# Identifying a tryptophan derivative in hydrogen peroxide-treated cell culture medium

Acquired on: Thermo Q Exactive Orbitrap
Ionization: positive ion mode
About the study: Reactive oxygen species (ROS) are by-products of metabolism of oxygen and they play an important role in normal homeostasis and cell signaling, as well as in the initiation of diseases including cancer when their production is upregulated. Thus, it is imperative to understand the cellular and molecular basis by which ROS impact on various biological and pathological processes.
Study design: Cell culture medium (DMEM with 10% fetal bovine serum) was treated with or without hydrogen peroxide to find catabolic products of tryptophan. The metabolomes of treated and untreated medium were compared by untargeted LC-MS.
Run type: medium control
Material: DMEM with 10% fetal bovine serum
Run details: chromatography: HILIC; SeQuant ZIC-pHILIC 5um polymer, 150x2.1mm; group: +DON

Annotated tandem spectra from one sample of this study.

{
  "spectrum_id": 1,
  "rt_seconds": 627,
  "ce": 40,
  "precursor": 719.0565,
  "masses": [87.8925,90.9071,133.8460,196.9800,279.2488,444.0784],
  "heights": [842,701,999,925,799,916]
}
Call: No annotation.

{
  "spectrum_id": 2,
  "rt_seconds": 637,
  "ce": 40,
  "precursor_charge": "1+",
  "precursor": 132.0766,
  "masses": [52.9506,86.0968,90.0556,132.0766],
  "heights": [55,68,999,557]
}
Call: The ion is C4H10N3O2+. Likely class: Carboxylic acids and derivatives.
Peaks: 90.0556 = C3H8NO2+ loss of CH2N2; 132.0766 = C4H10N3O2+ precursor
Chance of each structure for C4H9N3O2 [M+H]+: Creatine, CN(CC(=O)O)C(=N)N: 0.11; something else: 0.89

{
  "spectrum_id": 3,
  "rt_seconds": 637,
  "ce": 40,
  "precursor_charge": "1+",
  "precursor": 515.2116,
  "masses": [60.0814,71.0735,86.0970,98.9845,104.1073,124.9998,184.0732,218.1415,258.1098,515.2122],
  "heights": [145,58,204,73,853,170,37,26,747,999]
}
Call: The ion is C16H41N2O12P2+. Likely class: Glycerophospholipids.
Peaks: 60.0814 = C3H10N+; 86.0970 = C5H12N+; 98.9845 = H4O4P+; 104.1073 = C5H14NO+; 124.9998 = C2H6O4P+; 184.0732 = C5H15NO4P+; 258.1098 = C12H18O6+•; 515.2122 = C16H41N2O12P2+ precursor

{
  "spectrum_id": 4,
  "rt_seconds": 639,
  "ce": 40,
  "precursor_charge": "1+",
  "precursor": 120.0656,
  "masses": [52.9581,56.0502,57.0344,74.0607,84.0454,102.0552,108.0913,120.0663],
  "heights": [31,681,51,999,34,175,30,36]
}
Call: C4H10NO3+; most likely C4H9NO3 as [M+H]+. No structure assigned. Likely class: Carboxylic acids and derivatives.
Peaks: 56.0502 = C3H6N+ loss of CH2O2 + H2O; 57.0344 = C3H5O+ loss of CH5NO2; 74.0607 = C3H8NO+ loss of CH2O2; 102.0552 = C4H8NO2+ loss of H2O; 120.0663 = C4H10NO3+ precursor
Chance of each structure for C4H9NO3 [M+H]+: threonine, CC(O)C(N)C(=O)O: 0.16; something else: 0.84

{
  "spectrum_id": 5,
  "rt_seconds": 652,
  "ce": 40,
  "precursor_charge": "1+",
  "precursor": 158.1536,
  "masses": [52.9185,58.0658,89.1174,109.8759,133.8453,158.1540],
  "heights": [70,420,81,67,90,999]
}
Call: The ion is C9H20NO+.
Peaks: 58.0658 = C3H8N+; 158.1540 = C9H20NO+ precursor
Chance of each structure for C9H19NO [M+H]+: 2,2,6,6-Tetramethyl-4-piperidinol, CC1(C)CC(O)CC(C)(C)N1: 0.23; 1-(2,5-dimethylpyrrolidin-1-yl)propan-2-ol, CC(O)CN1C(C)CCC1C: 0.04; something else: 0.73
